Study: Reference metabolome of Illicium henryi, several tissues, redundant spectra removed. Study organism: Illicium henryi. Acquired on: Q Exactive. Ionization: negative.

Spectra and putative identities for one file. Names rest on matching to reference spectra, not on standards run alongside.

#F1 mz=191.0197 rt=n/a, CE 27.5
strong (>30%): 85.0295 [C4H5O2- loss of C2H2O5] 87.0088 [C3H3O3- loss of C3H4O4] 101.0608 111.0089 [C5H3O3- loss of CH4O4]
medium (5-30%): 57.0345 [C3H5O- loss of C3H2O6] 59.0138 [C2H3O2- loss of C4H4O5] 67.0191 [C4H3O- loss of C2H4O6] 71.0139 [C3H3O2- loss of C3H4O5] 72.9931 [C2HO3- loss of C4H6O4] 73.0294 [C3H5O2- loss of C3H2O5] 93.0347 99.0088 [C4H3O3- loss of C2H4O4] 112.9880 [C4HO4- loss of C2H6O3] 115.0401 129.0193 [C5H5O4- loss of CH2O3] 129.0557 173.0094 [C6H5O6- loss of H2O] 191.0205 [precursor]
Call: Ion C6H7O7-, likely [M-H]- of C6H8O7; structure open. (p = 0.99).
Candidates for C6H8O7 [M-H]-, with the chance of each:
  Citric acid, O=C(O)CC(O)(CC(=O)O)C(=O)O: 0.19
  2-[2-(carboxymethyl)-3,3-dihydroxyoxiran-2-yl]acetic acid, O=C(O)CC1(CC(=O)O)OC1(O)O: 0.07
  none of these: 0.74

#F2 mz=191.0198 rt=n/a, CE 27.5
strong (>30%): 85.0295 [C4H5O2- loss of C2H2O5] 87.0087 [C3H3O3- loss of C3H4O4] 101.0607 111.0088 [C5H3O3- loss of CH4O4]
medium (5-30%): 57.0345 [C3H5O- loss of C3H2O6] 59.0139 [C2H3O2- loss of C4H4O5] 72.9929 [C2HO3- loss of C4H6O4] 85.0661 115.0400 129.0196 [C5H5O4- loss of CH2O3] 129.0560 191.0202 [precursor]
weak (<5%): 67.0189 71.0141 87.0451 131.0353 145.0509 173.0457
Call: Ion C6H7O7-, likely [M-H]- of C6H8O7; structure open. Likely class: Carboxylic acids and derivatives. (p = 1.00).
Candidates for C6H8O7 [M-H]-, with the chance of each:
  Citric acid, O=C(O)CC(O)(CC(=O)O)C(=O)O: 0.19
  2-[2-(carboxymethyl)-3,3-dihydroxyoxiran-2-yl]acetic acid, O=C(O)CC1(CC(=O)O)OC1(O)O: 0.07
  none of these: 0.74

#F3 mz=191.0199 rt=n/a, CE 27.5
strong (>30%): 85.0295 [C4H5O2- loss of C2H2O5] 87.0088 [C3H3O3- loss of C3H4O4] 111.0089 [C5H3O3- loss of CH4O4]
medium (5-30%): 57.0345 [C3H5O- loss of C3H2O6] 67.0189 [C4H3O- loss of C2H4O6] 93.0346 129.0195 [C5H5O4- loss of CH2O3] 191.0202 [precursor]
weak (<5%): 59.0139 [C2H3O2- acetate or sugar cross-ring ion] 71.0138 72.9931 73.0295 111.0453 112.0125 127.0403 173.0093 173.0461
Call: Neutral formula C6H8O7 ([M-H]-); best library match Citric acid, SMILES O=C(O)CC(O)(CC(=O)O)C(=O)O. Compound class: Carboxylic acids and derivatives.

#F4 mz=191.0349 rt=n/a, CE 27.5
strong (>30%): 121.0294 [C7H5O2- loss of C3H2O2]
medium (5-30%): 147.0452 [C9H7O2- loss of CO2]
weak (<5%): 59.0138 119.0507 122.0329 191.0347 [precursor]
Call: Ion C10H7O4-, likely [M-H]- of C10H8O4; structure open. (p = 0.95)

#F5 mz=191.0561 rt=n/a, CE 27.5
strong (>30%): 191.0564 [precursor]
medium (5-30%): 59.0138 [C2H3O2- acetate or sugar cross-ring ion] 85.0295 [C4H5O2- loss of C3H6O4] 87.0089 [C3H3O3- loss of C4H8O3] 93.0345 [C6H5O- loss of CH6O5] 127.0399 [C6H7O3- loss of CH2O2 + H2O]
weak (<5%): 57.0345 71.0139 [C3H3O2- loss of C4H8O4] 73.0298 81.0346 99.0451 101.0607 109.0298 [C6H5O2- loss of CH6O4] 111.0090 111.0454 [C6H7O2- loss of CH4O4] 171.0302 173.0449 [C7H9O5- loss of H2O]
Call: [M-H]-, C7H12O6, OC1CC(O)(C(=O)O)CC(O)C1O, Quinic acid [level 2]

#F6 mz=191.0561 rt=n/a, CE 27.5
strong (>30%): 191.0563 [precursor]
medium (5-30%): 85.0295 [C4H5O2- loss of C3H6O4] 87.0088 [C3H3O3- loss of C4H8O3] 93.0347 [C6H5O- loss of CH6O5] 127.0400 [C6H7O3- loss of CH2O2 + H2O]
weak (<5%): 55.9799 59.0139 [C2H3O2- acetate or sugar cross-ring ion] 71.0138 [C3H3O2- loss of C4H8O4] 73.0296 95.0736 109.0293 [C6H5O2- loss of CH6O4] 111.0092 111.0455 [C6H7O2- loss of CH4O4] 118.8917 132.9098 171.0295 173.0458 [C7H9O5- loss of H2O] 180.8787
Call: [M-H]- of Quinic acid (C7H12O6); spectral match. O=C(O)C1(O)CC(O)C(O)C(O)C1

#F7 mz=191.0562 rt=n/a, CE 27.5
strong (>30%): 101.0607 [C5H9O2- loss of C2H2O4] 115.0400 [C5H7O3- loss of C2H4O3]
medium (5-30%): 67.0555 [C5H7- loss of C2H4O6] 72.9931 [C2HO3- loss of C5H10O3] 85.0658 [C5H9O- loss of C2H2O5] 129.0557 [C6H9O3- loss of CH2O3] 145.0505 [C6H9O4- loss of CH2O2] 191.0562 [precursor]
weak (<5%): 71.0503 75.0089 87.0454 [C4H7O2- loss of C3H4O4] 92.1022 99.0453 111.0446 147.0667 173.0450
Call: Ion formula C7H11O6-; adduct and structure open. (p = 1.00)

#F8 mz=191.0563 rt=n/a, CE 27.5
strong (>30%): 85.0295 [C4H5O2- loss of C3H6O4] 191.0564 [precursor]
medium (5-30%): 87.0087 [C3H3O3- loss of C4H8O3] 93.0346 [C6H5O- loss of CH6O5] 101.0608 [C5H9O2- loss of C2H2O4] 111.0089 [C5H3O3- loss of C2H8O3]
weak (<5%): 57.0346 [C3H5O- loss of C4H6O5] 59.0139 [C2H3O2- loss of C5H8O4] 67.0191 71.0138 [C3H3O2- loss of C4H8O4] 72.9931 [C2HO3- loss of C5H10O3] 73.0295 [C3H5O2- loss of C4H6O4] 99.0455 109.0295 [C6H5O2- loss of CH6O4] 111.0451 [C6H7O2- loss of CH4O4] 115.0402 [C5H7O3- loss of C2H4O3] 127.0402 [C6H7O3- loss of CH2O2 + H2O] 129.0194
Call: Ion formula C7H11O6-; adduct and structure open. (p = 1.00)

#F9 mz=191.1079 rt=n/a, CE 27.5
strong (>30%): 59.0139 [C2H3O2- loss of C10H12] 65.0397 [C5H5- loss of C7H10O2] 121.0660 [C8H9O- loss of C4H6O] 191.1082 [precursor]
medium (5-30%): 85.0295 [C4H5O2- loss of C8H10] 106.0429 111.0089
weak (<5%): 57.0346 65.9571 73.0297 83.0504 87.0090 92.1077 93.0346 118.9932 119.0501 149.0976 173.0971
Call: Ion C12H15O2-, likely [M-H]- of C12H16O2; structure open. (p = 0.78).
Candidates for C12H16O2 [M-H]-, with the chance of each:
  (2-ethylphenyl) butanoate, CCCC(=O)Oc1ccccc1CC: 0.19
  5-hydroxydodeca-2,6,8,10-tetraenal, CC=CC=CC=CC(O)CC=CC=O: 0.05
  (2-ethylphenyl) 2-methylpropanoate, CCc1ccccc1OC(=O)C(C)C: 0.03
  none of these: 0.73

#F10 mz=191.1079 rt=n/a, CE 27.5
strong (>30%): 191.1079 [precursor]
weak (<5%): 59.0139 [C2H3O2- loss of C10H12] 85.0297 [C4H5O2- loss of C8H10] 111.0091 147.1182 [C11H15- loss of CO2] 163.1129 [C11H15O- loss of CO]
Call: Ion C12H15O2-, likely [M-H]- of C12H16O2; structure open. (p = 0.95)

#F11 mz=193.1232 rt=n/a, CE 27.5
strong (>30%): 123.0814 [C8H11O- loss of C4H6O] 149.0973 [C10H13O- loss of C2H4O]
medium (5-30%): 59.0138 [C2H3O2- loss of C10H14] 69.0346 [C4H5O- loss of C8H12O] 71.0139 [C3H3O2- loss of C9H14] 73.0294 [C3H5O2- loss of C9H12] 85.0296 [C4H5O2- loss of C8H12] 87.0087 95.0501 [C6H7O- loss of C6H10O] 99.0088 101.0243 107.0504 [C7H7O- loss of C5H10O] 121.0659 [C8H9O- loss of C4H8O] 161.0452 193.1223 [precursor]
weak (<5%): 55.0188 57.0345 [C3H5O- loss of C9H12O] 105.0711 [C8H9- loss of C4H8O2]
Call: Ion formula C12H17O2-; adduct and structure open. (p = 0.98)

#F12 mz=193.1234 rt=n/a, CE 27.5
strong (>30%): 163.1129 [C11H15O- loss of CH2O] 175.1129 [C12H15O- loss of H2O] 193.1232 [precursor]
medium (5-30%): 59.0139 [C2H3O2- loss of C10H14] 71.0139 [C3H3O2- loss of C9H14] 73.0294 [C3H5O2- loss of C9H12] 83.0139 [C4H3O2- loss of C8H14] 85.0294 [C4H5O2- loss of C8H12] 87.0090 97.0295 [C5H5O2- loss of C7H12] 99.0090 101.0244 141.0195 150.9481 161.0455
weak (<5%): 69.0346 123.0453 125.0246
Call: Ion formula C12H17O2-; adduct and structure open. (p = 0.99)

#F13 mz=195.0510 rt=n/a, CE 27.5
strong (>30%): 59.0139 [C2H3O2- loss of C4H8O5] 75.0087 [C2H3O3- loss of C4H8O4] 195.0512 [precursor]
medium (5-30%): 57.0347 [C3H5O- loss of C3H6O6] 71.0138 [C3H3O2- loss of C3H8O5] 72.9930 [C2HO3- loss of C4H10O4] 85.0297 [C4H5O2- loss of C2H6O5] 87.0087 [C3H3O3- loss of C3H8O4] 89.0243 [C3H5O3- loss of C3H6O4] 99.0088 [C4H3O3- loss of C2H8O4] 105.0195 129.0194 [C5H5O4- loss of CH6O3] 159.0305 [C6H7O5- loss of 2 H2O] 177.0403 [C6H9O6- loss of H2O]
weak (<5%): 80.9652 111.0089 141.0193 147.0302
Call: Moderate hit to Gluconic acid, C(O)(C(O)C(=O)O)C(O)C(O)CO; C6H12O7 as [M-H]-. The formula is firmer than the structure. Compound class: Organooxygen compounds.

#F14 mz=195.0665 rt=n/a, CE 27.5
strong (>30%): 93.0346 [C6H5O- loss of C4H6O3] 107.0503 [C7H7O- loss of C3H4O3] 121.0295 [C7H5O2- loss of C3H6O2] 195.0665 [precursor]
medium (5-30%): 95.0504 [C6H7O- loss of C4H4O3] 108.0218 [C6H4O2-•] 109.0294 [C6H5O2- loss of C4H6O2] 151.0400 [C8H7O3- loss of C2H4O] 177.0558 [C10H9O3- loss of H2O]
weak (<5%): 59.0141 60.9904 65.0398 [C5H5- loss of C5H6O4] 79.0188 81.0348 83.0505 [C5H7O- loss of C5H4O3] 111.0452 [C6H7O2- loss of C4H4O2] 176.0900
Call: Ion formula C10H11O4-; adduct and structure open. (p = 1.00)

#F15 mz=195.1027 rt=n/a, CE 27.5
strong (>30%): 57.0345 [C3H5O- loss of C8H10O2] 59.0138 [C2H3O2- loss of C9H12O] 83.0503 [C5H7O- loss of C6H8O2] 151.1131 [C10H15O- loss of CO2] 195.1029 [precursor]
medium (5-30%): 99.0450 [C5H7O2- loss of C6H8O] 123.0814 [C8H11O- loss of C3H4O2] 133.1020 [C10H13- loss of CH2O3] 135.0814 [C9H11O- loss of C2H4O2] 149.0974 [C10H13O- loss of CH2O2]
weak (<5%): 67.9726 69.0343 [C4H5O- loss of C7H10O2] 107.0499 [C7H7O- loss of C4H8O2] 138.0198 141.1099 151.0767 [C9H11O2- loss of C2H4O]
Call: Ion formula C11H15O3-; adduct and structure open. (p = 1.00)

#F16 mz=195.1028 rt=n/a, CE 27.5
strong (>30%): 81.0709 [C6H9- loss of C5H6O3] 125.0607 [C7H9O2- loss of C4H6O] 195.1029 [precursor]
medium (5-30%): 124.0532 [C7H8O2-•]
weak (<5%): 69.0346 [C4H5O- loss of C7H10O2] 83.0507 [C5H7O- loss of C6H8O2] 155.0891 160.8492
Call: Ion formula C11H15O3-; adduct and structure open. (p = 0.98)

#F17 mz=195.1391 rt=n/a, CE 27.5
strong (>30%): 151.1129 [C10H15O- loss of C2H4O] 167.1442 [C11H19O- loss of CO] 195.1391 [precursor]
medium (5-30%): 125.0972 [C8H13O- loss of C4H6O] 165.1289 [C11H17O- loss of CH2O]
weak (<5%): 57.0345 59.0139 83.0503 96.9602 107.0503 123.0448 123.0826 139.1131 151.0775 152.1163 160.8419 168.1475 177.0916
Call: Ion formula C12H19O2-; adduct and structure open. (p = 1.00)

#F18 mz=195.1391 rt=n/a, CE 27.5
strong (>30%): 160.8420 167.1441 [C11H19O- loss of CO] 195.1392 [precursor]
medium (5-30%): 55.0189 [C3H3O- loss of C9H16O] 97.0658 [C6H9O- loss of C6H10O] 139.1128 [C9H15O- loss of C3H4O] 151.1130 [C10H15O- loss of C2H4O] 165.1286 [C11H17O- loss of CH2O] 177.1291 [C12H17O- loss of H2O]
weak (<5%): 61.9883 67.0183 [C4H3O- loss of C8H16O] 84.0217 92.1076 112.9856 123.0818 [C8H11O- loss of C4H8O] 125.0975 [C8H13O- loss of C4H6O] 137.0972 [C9H13O- loss of C3H6O] 149.0975 [C10H13O- loss of C2H6O]
Call: Ion formula C12H19O2-; adduct and structure open. (p = 1.00)

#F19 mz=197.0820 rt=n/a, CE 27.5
strong (>30%): 83.0503 [C5H7O- loss of C5H6O3] 124.0164 [C6H4O3-•] 153.0923 [C9H13O2- loss of CO2] 197.0821 [precursor]
medium (5-30%): 57.0346 [C3H5O- loss of C7H8O3] 65.0033 [C4HO- loss of C6H12O3] 69.0346 [C4H5O- loss of C6H8O3] 71.0504 [C4H7O- loss of C6H6O3] 80.0268 109.0660 [C7H9O- loss of C3H4O3] 111.0087 [C5H3O3- loss of C5H10O] 135.0816 [C9H11O- loss of CH2O3] 153.1283 179.0709 [C10H11O3- loss of H2O]
weak (<5%): 81.0345 [C5H5O- loss of C5H8O3] 97.0655 [C6H9O- loss of C4H4O3] 123.0094 141.9370
Call: Ion C10H13O4-, likely [M-H]- of C10H14O4; structure open. (p = 0.97).
Candidates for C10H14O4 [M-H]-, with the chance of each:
  CC(O)CCCc1cc(O)cc(=O)o1 (in silico): 0.08
  none of these: 0.92

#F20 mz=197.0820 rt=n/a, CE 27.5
strong (>30%): 97.0295 [C5H5O2- loss of C5H8O2]
medium (5-30%): 69.0346 [C4H5O- loss of C6H8O3] 99.0451 [C5H7O2- loss of C5H6O2]
weak (<5%): 85.0295 98.0328 153.0921 197.0819 [precursor]
Call: Ion C10H13O4-, likely [M-H]- of C10H14O4; structure open. (p = 0.95)

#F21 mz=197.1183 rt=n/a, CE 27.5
strong (>30%): 57.0345 [C3H5O- loss of C8H12O2] 69.0346 [C4H5O- loss of C7H12O2] 71.0502 [C4H7O- loss of C7H10O2] 153.1286 [C10H17O- loss of CO2] 197.1186 [precursor]
medium (5-30%): 85.0665 [C5H9O- loss of C6H8O2] 125.0973 [C8H13O- loss of C3H4O2] 137.0971 [C9H13O- loss of C2H4O2] 151.1130 [C10H15O- loss of CH2O2] 153.0924 [C9H13O2- loss of C2H4O] 171.1389
weak (<5%): 53.9675 151.9509
Call: Ion formula C11H17O3-; adduct and structure open. (p = 1.00)

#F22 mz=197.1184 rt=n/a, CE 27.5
strong (>30%): 137.0972 [C9H13O- loss of C2H4O2] 179.1078 [C11H15O2- loss of H2O] 197.1185 [precursor]
medium (5-30%): 57.0345 [C3H5O- loss of C8H12O2] 59.0139 [C2H3O2- loss of C9H14O] 135.0818 [C9H11O- loss of C2H6O2] 153.1286 [C10H17O- loss of CO2]
weak (<5%): 69.0345 71.0502 [C4H7O- loss of C7H10O2] 83.0504 138.1007 151.1130 167.1075 180.1104
Call: Ion formula C11H17O3-; adduct and structure open. (p = 1.00)

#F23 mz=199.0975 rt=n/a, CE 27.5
strong (>30%): 155.1077 [C9H15O2- loss of CO2]
medium (5-30%): 137.0970 [C9H13O- loss of CH2O3] 199.0976 [precursor]
weak (<5%): 59.0137 73.0293 83.0502 135.0815 181.0868
Call: Ion formula C10H15O4-; adduct and structure open. (p = 1.00)

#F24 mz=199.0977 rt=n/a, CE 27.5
strong (>30%): 181.0871 [C10H13O3- loss of H2O] 199.0977 [precursor]
medium (5-30%): 59.0139 [C2H3O2- loss of C8H12O2] 65.0397 [C5H5- loss of C5H10O4] 71.0138 [C3H3O2- loss of C7H12O2] 71.0503 [C4H7O- loss of C6H8O3] 98.0373 109.0658 [C7H9O- loss of C3H6O3] 119.0868 [C9H11- loss of CH4O4] 127.0766 [C7H11O2- loss of C3H4O2] 137.0971 [C9H13O- loss of CH2O3]
weak (<5%): 69.0346 79.0556 [C6H7- loss of C4H8O4] 83.0501 85.0659 97.0658 109.0296 155.1077 [C9H15O2- loss of CO2]
Call: Ion formula C10H15O4-; adduct and structure open. (p = 1.00)

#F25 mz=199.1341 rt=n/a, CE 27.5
strong (>30%): 139.1130 [C9H15O- loss of C2H4O2] 199.1342 [precursor]
medium (5-30%): 71.0502 [C4H7O- loss of C7H12O2] 83.0504 [C5H7O- loss of C6H12O2] 111.0090 137.0974 [C9H13O- loss of C2H6O2] 155.1444 [C10H19O- loss of CO2]
weak (<5%): 57.0345 59.0140 [C2H3O2- loss of C9H16O] 69.0348 [C4H5O- loss of C7H14O2] 97.0661 [C6H9O- loss of C5H10O2] 99.0089 [C4H3O3- loss of C7H16] 99.0814 [C6H11O- loss of C5H8O2] 111.0813 113.0970 116.9288 149.0972 153.1286
Call: Ion formula C11H19O3-; adduct and structure open. (p = 1.00)

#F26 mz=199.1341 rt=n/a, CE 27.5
strong (>30%): 199.1342 [precursor]
medium (5-30%): 69.0346 [C4H5O- loss of C7H14O2] 139.1130 [C9H15O- loss of C2H4O2] 153.1287 [C10H17O- loss of CH2O2] 155.1442 [C10H19O- loss of CO2] 181.1234 [C11H17O2- loss of H2O]
weak (<5%): 99.0087 [C4H3O3- loss of C7H16] 111.0816 [C7H11O- loss of C4H8O2] 137.0973 [C9H13O- loss of C2H6O2] 151.1130 [C10H15O- loss of CH4O2] 181.0452
Call: Ion formula C11H19O3-; adduct and structure open. (p = 1.00)

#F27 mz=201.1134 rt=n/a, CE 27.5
strong (>30%): 85.0659 [C5H9O- loss of C5H8O3] 157.0871 [C8H13O3- loss of C2H4O] 201.1135 [precursor]
medium (5-30%): 59.0139 [C2H3O2- loss of C8H14O2] 183.1028 [C10H15O3- loss of H2O]
weak (<5%): 71.0139 111.0816 139.1128 155.1073
Call: Ion C10H17O4-, likely [M-H]- of C10H18O4; structure open. (p = 0.99)

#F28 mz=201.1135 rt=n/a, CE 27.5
strong (>30%): 139.1129 [C9H15O- loss of CH2O3] 201.1135 [precursor]
medium (5-30%): 94.0424 97.0658 [C6H9O- loss of C4H8O3] 137.0972 [C9H13O- loss of CH2O2 + H2O] 157.1234 [C9H17O2- loss of CO2]
weak (<5%): 59.0139 92.1075 123.0817 140.1165
Call: Ion C10H17O4-, likely [M-H]- of C10H18O4; structure open. Likely class: Fatty Acyls. (p = 0.98)

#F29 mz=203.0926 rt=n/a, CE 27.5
strong (>30%): 141.0922 [C8H13O2- loss of CH2O3] 157.0871 [C8H13O3- loss of CH2O2] 203.0928 [precursor]
medium (5-30%): 73.0294 [C3H5O2- loss of C6H10O3] 97.0659 [C6H9O- loss of C3H6O4] 139.0765 [C8H11O2- loss of CH2O2 + H2O] 185.0822 [C9H13O4- loss of H2O]
weak (<5%): 57.0346 59.0138 [C2H3O2- loss of C7H12O3] 87.0085 95.0503 113.0974 [C7H13O- loss of C2H2O4] 123.0814 [C8H11O- loss of CH4O4] 143.0717 [C7H11O3- loss of C2H4O2] 159.1024
Call: Ion formula C9H15O5-; adduct and structure open. (p = 1.00)
